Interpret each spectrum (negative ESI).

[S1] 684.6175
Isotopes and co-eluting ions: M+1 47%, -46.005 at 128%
638.6099 = 100 (C40H80NO4- (CH2O2 lost)) / 382.3688 = 63 (C24H48NO2-) / 394.3685 = 63 (C25H48NO2-) / 267.2320 = 43 (C17H31O2-) / 339.3275 = 33 (C22H43O2-)
91.9765 = 22 / 338.3446 = 21 (C22H44NO-) / 602.5847 = 11 / 255.2328 = 9 (C16H31O2-) / 628.9178 = 7
279.2349 = 6 (C18H31O2-) / 155.1275 = 6 / 91.9713 = 6 / 54.9504 = 5 / 64.9874 = 5 (HO4-)
Interpretation: Ion formula C41H82NO6-; adduct and structure open. Class: Sphingolipids. Retention 953 s. CE 27.5.

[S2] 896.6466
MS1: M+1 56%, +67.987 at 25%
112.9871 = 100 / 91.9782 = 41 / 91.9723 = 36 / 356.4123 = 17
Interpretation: [M+CF3COO]- of HexCer 40:1;O2, C46H89NO8. This ion alone may not settle the call. Retention 930 s. CE 27.5.

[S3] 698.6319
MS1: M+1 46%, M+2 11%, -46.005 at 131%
652.6259 = 100 (C41H82NO4- (CH2O2 lost)) / 396.3837 = 70 (C25H50NO2-) / 408.3854 = 69 (C26H50NO2-) / 267.2340 = 53 (C17H31O2-) / 353.3445 = 32 (C23H45O2-)
616.6046 = 18 (C41H78NO2- (CH6O4 lost)) / 91.9787 = 17 / 352.3591 = 16 (C23H46NO-) / 91.9729 = 16 / 478.9761 = 10
689.9804 = 9 / 351.1361 = 9 / 576.9800 = 9 / 92.8893 = 8 / 259.8646 = 8
83.9640 = 7 / 57.9169 = 6
Interpretation: Ion formula C42H84NO6-; adduct and structure open. Class: Sphingolipids. Retention 1003 s. CE 27.5.

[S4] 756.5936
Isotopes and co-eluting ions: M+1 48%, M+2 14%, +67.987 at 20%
279.2331 = 100 (C18H31O2-) / 494.3619 = 9 (C25H53NO6P-) / 756.5926 = 4 (C43H83NO7P- (precursor)) / 476.3513 = 3
Interpretation: Ion C43H83NO7P-, likely [M-H]- of C43H84NO7P; structure open. Class: Glycerophospholipids. Retention 925 s. CE 27.5.

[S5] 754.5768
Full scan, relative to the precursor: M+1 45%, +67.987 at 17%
279.2331 = 100 (C18H31O2-) / 492.3465 = 8 (C25H51NO6P-) / 474.3347 = 3 / 91.9734 = 3
Interpretation: [M-H]- of PE O-38:3, C43H82NO7P. Retention 904 s. CE 27.5.

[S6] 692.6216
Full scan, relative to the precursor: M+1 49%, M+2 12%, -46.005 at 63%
646.6147 = 100 (C42H80NO3- (CH2O2 lost)) / 390.3748 = 77 (C26H48NO-) / 364.3586 = 19 (C24H46NO-) / 616.6046 = 19 (C41H78NO2- (C2H4O3 lost)) / 263.2390 = 17 (C18H31O-)
237.2230 = 16 (C16H29O-) / 365.3439 = 12 (C24H45O2-) / 406.3701 = 12 (C26H48NO2-) / 347.3331 = 12 (C24H43O-) / 614.5907 = 10 (C41H76NO2- (C2H6O3 lost))
91.9740 = 10 / 598.5959 = 9 (C41H76NO- (C2H6O4 lost)) / 344.7785 = 3 / 81.0497 = 3
Interpretation: Ion formula C43H82NO5-; adduct and structure open. Class: Sphingolipids. Retention 990 s. CE 27.5.

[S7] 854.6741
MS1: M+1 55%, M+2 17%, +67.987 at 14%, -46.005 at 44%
646.6151 = 100 (C42H80NO3-) / 89.0250 = 88 (C3H5O3-) / 101.0255 = 59 (C4H5O3-) / 71.0139 = 44 (C3H3O2-) / 119.0363 = 40 (C4H7O4-)
113.0259 = 29 (C5H5O3-) / 390.3756 = 17 (C26H48NO-) / 365.3430 = 13 (C24H45O2-) / 808.6634 = 10 (C48H90NO8- (CH2O2 lost)) / 179.0569 = 9 (C6H11O6-)
161.0464 = 8 (C6H9O5-) / 616.6018 = 6 (C41H78NO2-) / 85.0299 = 6 (C4H5O2-) / 237.2238 = 5 (C16H29O-) / 143.0360 = 5 (C6H7O4-)
406.3684 = 5 (C26H48NO2-) / 91.9781 = 5 / 263.2377 = 4 (C18H31O-) / 364.3588 = 4 (C24H46NO-) / 73.0295 = 4 (C3H5O2-)
628.6013 = 4 / 131.0363 = 3 / 91.9722 = 3 / 149.0467 = 3 / 598.5932 = 3
87.0093 = 3 / 95.0147 = 3 / 347.3305 = 3 / 303.2330 = 2 / 614.5906 = 2
671.9305 = 2 / 333.7175 = 2 / 72.9932 = 2
Interpretation: Ion formula C49H92NO10-; adduct and structure open. Retention 915 s. CE 27.5.

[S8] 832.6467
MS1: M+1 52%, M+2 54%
303.2331 = 100 (C20H31O2-) / 91.9769 = 26 / 546.3951 = 16 (C30H57ClNO5-) / 765.1032 = 9 / 189.0388 = 7
130.0261 = 6
Interpretation: [M+Cl]- of HexCer 41:1;O2, C47H91NO8. This ion alone may not settle the call. Retention 974 s. CE 27.5.

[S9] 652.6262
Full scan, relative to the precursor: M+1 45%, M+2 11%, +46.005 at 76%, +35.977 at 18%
396.3849 = 100 (C25H50NO2-) / 408.3850 = 83 (C26H50NO2-) / 267.2328 = 82 (C17H31O2-) / 353.3424 = 52 (C23H45O2-) / 652.6237 = 45 (C41H82NO4- (precursor))
352.3585 = 29 (C23H46NO-) / 394.3679 = 23 (C25H48NO2-) / 378.3723 = 19 (C25H48NO-) / 91.9757 = 17 / 255.2324 = 15 (C16H31O2-)
616.6042 = 15 (C41H78NO2- (2 H2O lost)) / 634.6158 = 11 (C41H80NO3- (H2O lost)) / 253.2179 = 6 (C16H29O2-) / 459.9295 = 5 / 516.4189 = 5
54.0246 = 3
Interpretation: Ion formula C41H82NO4-; adduct and structure open. Class: Sphingolipids. Retention 1003 s. CE 27.5.

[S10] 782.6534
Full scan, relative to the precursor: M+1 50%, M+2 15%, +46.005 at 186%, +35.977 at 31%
89.0251 = 100 (C3H5O3-) / 620.5994 = 86 (C40H78NO3- (C6H10O5 lost)) / 59.0137 = 85 (C2H3O2-) / 101.0255 = 66 (C4H5O3-) / 71.0140 = 53 (C3H3O2-)
119.0363 = 47 (C4H7O4-) / 113.0259 = 34 (C5H5O3-) / 364.3581 = 29 (C24H46NO-) / 339.3260 = 12 (C22H43O2-) / 380.3527 = 8 (C24H46NO2-)
263.2393 = 8 (C18H31O-) / 85.0303 = 8 (C4H5O2-) / 91.9778 = 8 / 338.3438 = 7 (C22H44NO-) / 237.2240 = 7 (C16H29O-)
590.5928 = 7 (C39H76NO2- (C7H12O6 lost)) / 161.0472 = 7 (C6H9O5-) / 588.5721 = 6 (C39H74NO2- (C7H14O6 lost)) / 321.3171 = 5 (C22H41O-) / 143.0363 = 5 (C6H7O4-)
602.5906 = 5 (C40H76NO2- (C6H12O6 lost)) / 179.0575 = 5 (C6H11O6-) / 73.0300 = 4 (C3H5O2-) / 572.5768 = 4 (C39H74NO-) / 87.0096 = 4 (C3H3O3-)
279.2314 = 4 / 83.0146 = 3 / 131.0365 = 3 / 68.9583 = 3 / 149.0463 = 3
614.5720 = 3 / 159.0319 = 3 / 333.2819 = 3 / 581.2736 = 2 / 276.7845 = 2
383.2453 = 2
Interpretation: [M-H]- of HexCer 40:1;O2, C46H89NO8. Retention 927 s. CE 27.5.

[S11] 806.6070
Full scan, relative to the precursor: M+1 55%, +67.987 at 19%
303.2328 = 100 / 91.9725 = 18 / 115.9221 = 14 / 91.9785 = 12 / 259.2421 = 11 (C19H31-)
520.3767 = 10 / 690.2991 = 9 / 158.9769 = 9 / 147.0598 = 8 / 732.8047 = 8
155.1811 = 8 (C11H23-) / 112.9154 = 7
Interpretation: Ion formula C45H83F3NO7-; adduct and structure open. This ion alone may not settle the call. Retention 991 s. CE 27.5.

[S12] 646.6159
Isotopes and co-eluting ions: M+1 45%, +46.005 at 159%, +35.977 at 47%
390.3745 = 100 (C26H48NO-) / 646.6146 = 38 (C42H80NO3- (precursor)) / 237.2228 = 33 (C16H29O-) / 347.3322 = 24 (C24H43O-) / 263.2381 = 23 (C18H31O-)
364.3586 = 22 (C24H46NO-) / 616.6038 = 17 (C41H78NO2- (CH2O lost)) / 365.3424 = 16 (C24H45O2-) / 406.3689 = 15 (C26H48NO2-) / 614.5902 = 12 (C41H76NO2- (CH4O lost))
598.5956 = 9 (C41H76NO- (CH4O2 lost)) / 266.2505 = 4 (C17H32NO-)
Interpretation: Ion formula C42H80NO3-; adduct and structure open. Class: Sphingolipids. Retention 990 s. CE 27.5.

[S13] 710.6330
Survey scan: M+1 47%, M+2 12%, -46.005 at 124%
664.6258 = 100 (C42H82NO4- (CH2O2 lost)) / 267.2326 = 69 (C17H31O2-) / 408.3823 = 64 / 420.3860 = 60 (C27H50NO2-) / 91.9767 = 45
364.3578 = 22 (C24H46NO-) / 365.3423 = 16 (C24H45O2-) / 75.9358 = 12 / 133.8839 = 10 / 65.8899 = 10
208.9025 = 9 / 127.8642 = 9 / 70.9809 = 9
Interpretation: Ion formula C43H84NO6-; adduct and structure open. Class: Sphingolipids. This ion alone may not settle the call. Retention 943 s. CE 27.5.

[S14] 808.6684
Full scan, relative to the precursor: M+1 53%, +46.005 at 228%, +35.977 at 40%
59.0137 = 100 (C2H3O2-) / 89.0250 = 99 (C3H5O3-) / 646.6144 = 87 (C42H80NO3- (C6H10O5 lost)) / 101.0255 = 79 (C4H5O3-) / 71.0139 = 58 (C3H3O2-)
119.0362 = 52 (C4H7O4-) / 113.0259 = 39 (C5H5O3-) / 390.3748 = 35 (C26H48NO-) / 365.3423 = 13 (C24H45O2-) / 237.2220 = 12 (C16H29O-)
263.2368 = 11 (C18H31O-) / 364.3571 = 9 (C24H46NO-) / 406.3685 = 9 (C26H48NO2-) / 91.9746 = 9 / 85.0301 = 8 (C4H5O2-)
616.6047 = 7 (C41H78NO2- (C7H12O6 lost)) / 73.0299 = 6 (C3H5O2-) / 347.3324 = 6 (C24H43O-) / 179.0575 = 6 (C6H11O6-) / 161.0474 = 6 (C6H9O5-)
598.5959 = 5 (C41H76NO-) / 131.0364 = 5 (C5H7O4-) / 83.0144 = 5 (C4H3O2-) / 143.0366 = 4 (C6H7O4-) / 95.0149 = 4
646.7245 = 4 / 87.0092 = 4 / 614.5916 = 3 / 390.4229 = 3 / 72.9933 = 2
628.6025 = 2 / 330.2524 = 2 / 554.9769 = 2
Interpretation: Ion C48H90NO8-, likely [M-H]- of C48H91NO8; structure open. Retention 915 s. CE 27.5.

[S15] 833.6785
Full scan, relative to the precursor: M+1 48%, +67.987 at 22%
773.6578 = 100 (C44H90N2O6P- (C2H4O2 lost)) / 168.0443 = 45 (C4H11NO4P-) / 91.9779 = 35 / 91.9717 = 24 / 78.9593 = 17 (O3P-)
385.4408 = 12 / 148.0644 = 11 / 128.8456 = 11 / 60.0263 = 9 / 71.0973 = 9
Interpretation: Fragments are those of a sphingomyelin. Mass fits SM 40:0;O2, C45H93N2O6P, as [M+HCOO]-. Retention 945 s. CE 27.5.

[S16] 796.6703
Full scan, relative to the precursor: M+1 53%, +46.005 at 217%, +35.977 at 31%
89.0251 = 100 (C3H5O3-) / 59.0138 = 84 (C2H3O2-) / 101.0256 = 66 (C4H5O3-) / 634.6145 = 65 (C41H80NO3- (C6H10O5 lost)) / 119.0363 = 51 (C4H7O4-)
71.0140 = 49 (C3H3O2-) / 113.0257 = 33 (C5H5O3-) / 378.3749 = 21 (C25H48NO-) / 353.3420 = 14 (C23H45O2-) / 91.9776 = 12
604.6042 = 10 (C40H78NO2- (C7H12O6 lost)) / 352.3587 = 9 (C23H46NO-) / 394.3688 = 9 (C25H48NO2-) / 237.2223 = 7 (C16H29O-) / 85.0302 = 6 (C4H5O2-)
143.0369 = 6 / 335.3329 = 5 (C23H43O-) / 263.2375 = 5 (C18H31O-) / 586.5979 = 5 (C40H76NO-) / 587.8124 = 4
336.3049 = 4 / 87.0097 = 4 (C3H3O3-) / 273.7488 = 4 / 321.9699 = 4 / 161.0462 = 4 (C6H9O5-)
342.1832 = 4 / 781.8525 = 4 / 779.7673 = 4 / 576.5582 = 4 / 602.5933 = 4
354.7277 = 4 / 151.8346 = 4 / 83.0146 = 3
Interpretation: [M-H]- of HexCer 41:1;O2, C47H91NO8. Retention 974 s. CE 27.5.

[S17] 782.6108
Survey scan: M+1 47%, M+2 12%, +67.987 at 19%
305.2489 = 100 (C20H33O2-) / 333.2805 = 39 (C22H37O2-) / 91.9731 = 20 / 91.9785 = 17 / 494.3650 = 12 (C25H53NO6P-)
584.6093 = 10 / 164.2115 = 10 / 241.8558 = 10 / 243.7522 = 9 / 105.9794 = 9
67.9558 = 8
Interpretation: Ion C45H85NO7P-, likely [M-H]- of C45H86NO7P; structure open. Class: Glycerophospholipids. Retention 947 s. CE 27.5.

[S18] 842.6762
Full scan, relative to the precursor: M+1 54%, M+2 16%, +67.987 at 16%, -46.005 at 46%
634.6146 = 100 (C41H80NO3-) / 89.0251 = 83 (C3H5O3-) / 101.0255 = 60 (C4H5O3-) / 59.0137 = 55 (C2H3O2-) / 119.0363 = 47 (C4H7O4-)
71.0140 = 44 (C3H3O2-) / 113.0260 = 30 (C5H5O3-) / 378.3746 = 14 (C25H48NO-) / 796.6701 = 10 (C47H90NO8- (CH2O2 lost)) / 353.3428 = 9 (C23H45O2-)
91.9771 = 7 / 179.0575 = 6 (C6H11O6-) / 263.2375 = 5 (C18H31O-) / 352.3600 = 5 (C23H46NO-) / 161.0470 = 5 (C6H9O5-)
279.2331 = 5 (C18H31O2-) / 85.0299 = 4 / 143.0360 = 4 / 604.6042 = 4 / 149.0464 = 3
586.5978 = 3 / 237.2227 = 3 / 131.0363 = 3 / 394.3712 = 3 / 263.2633 = 3
73.0297 = 3 / 602.5812 = 2 / 258.7401 = 2 / 95.0146 = 2 / 487.9435 = 2
Interpretation: Ion formula C48H92NO10-; adduct and structure open. Retention 974 s. CE 27.5.

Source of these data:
Source: Mus musculus
Instrument: Thermo Q Exactive Orbitrap
Material: blood plasma
Treatment: dimethyl fumarate
Medium: control diet
Run details: diet: ctrl
Title: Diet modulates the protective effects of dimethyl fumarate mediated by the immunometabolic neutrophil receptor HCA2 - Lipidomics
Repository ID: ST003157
